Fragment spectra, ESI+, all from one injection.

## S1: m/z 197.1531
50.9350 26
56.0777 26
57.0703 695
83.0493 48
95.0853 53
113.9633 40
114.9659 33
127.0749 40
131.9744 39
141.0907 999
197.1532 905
Ion C12H21O2+, likely [M+H]+ of C12H20O2; structure open. Observed at 346 s.
Peak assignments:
57.0703: C4H9+
83.0493: C5H7O+
95.0853: C7H11+
127.0749: C7H11O2+
141.0907: C8H13O2+
197.1532: C12H21O2+ (precursor)
Structure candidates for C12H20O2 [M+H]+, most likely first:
2-tert-butyl-5,5-dimethylcyclohexane-1,3-dione, CC1(C)CC(=O)C(C(C)(C)C)C(=O)C1: 0.44
5,5-dimethyl-3-(2-methylpropoxy)cyclohex-2-en-1-one, CC(C)COC1=CC(=O)CC(C)(C)C1: 0.06
something else: 0.50

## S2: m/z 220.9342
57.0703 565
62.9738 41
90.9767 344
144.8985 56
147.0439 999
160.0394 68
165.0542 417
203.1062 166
No annotation. Observed at 359 s.

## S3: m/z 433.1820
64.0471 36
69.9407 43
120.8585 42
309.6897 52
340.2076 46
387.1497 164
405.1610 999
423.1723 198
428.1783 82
No confident match or formula. Observed at 362 s.

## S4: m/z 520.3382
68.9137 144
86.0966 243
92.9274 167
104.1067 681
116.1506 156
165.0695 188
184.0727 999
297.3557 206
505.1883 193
Lipid: LPC 18:2 (C26H50NO7P, [M+H]+). Observed at 364 s.
Peak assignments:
86.0966: C5H12N+
104.1067: C5H14NO+
165.0695: C13H9+
184.0727: C5H15NO4P+

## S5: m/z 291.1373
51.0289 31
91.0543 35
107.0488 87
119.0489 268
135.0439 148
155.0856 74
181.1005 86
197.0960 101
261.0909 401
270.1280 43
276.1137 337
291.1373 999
Best ion formula, uncertain: C20H19O2+. Observed at 368 s.
Peak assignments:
91.0543: C7H7+
107.0488: C7H7O+
119.0489: C8H7O+
135.0439: C8H7O2+
155.0856: C12H11+
181.1005: C14H13+
197.0960: C14H13O+
261.0909: C18H13O2+
276.1137: C19H16O2+•
291.1373: C20H19O2+ (precursor)

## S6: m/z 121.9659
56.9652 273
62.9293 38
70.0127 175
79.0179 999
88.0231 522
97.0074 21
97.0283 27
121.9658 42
No confident match or formula. Observed at 369 s.

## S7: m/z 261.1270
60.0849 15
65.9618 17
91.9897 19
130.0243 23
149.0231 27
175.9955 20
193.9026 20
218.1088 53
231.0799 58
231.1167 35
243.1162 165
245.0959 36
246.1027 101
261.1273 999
Ion formula C19H17O+; adduct and structure open. Observed at 374 s.
Peak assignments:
218.1088: C17H14+•
231.0799: C17H11O+
231.1167: C18H15+
243.1162: C19H15+
245.0959: C18H13O+
246.1027: C18H14O+•
261.1273: C19H17O+ (precursor)

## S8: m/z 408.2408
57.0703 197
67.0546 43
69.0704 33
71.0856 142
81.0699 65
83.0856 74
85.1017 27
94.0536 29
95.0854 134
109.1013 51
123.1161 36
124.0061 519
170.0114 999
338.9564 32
Ion C19H38NO6S+, likely [M+H]+ of C19H37NO6S; structure open. Likely class: Carboxylic acids and derivatives. Observed at 376 s.
Peak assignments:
57.0703: C4H9+
67.0546: C5H7+
71.0856: C5H11+
81.0699: C6H9+
83.0856: C6H11+
95.0854: C7H11+
109.1013: C8H13+
124.0061: C2H6NO3S+
170.0114: C3H8NO5S+
Structure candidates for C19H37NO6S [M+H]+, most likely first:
CCCCCCCCCCCCCCCC(=O)NC(CS(=O)(=O)O)C(=O)O (in silico): 0.21
something else: 0.79

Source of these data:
Source given for the study: environmental samples
MS platform: Q Exactive
Method: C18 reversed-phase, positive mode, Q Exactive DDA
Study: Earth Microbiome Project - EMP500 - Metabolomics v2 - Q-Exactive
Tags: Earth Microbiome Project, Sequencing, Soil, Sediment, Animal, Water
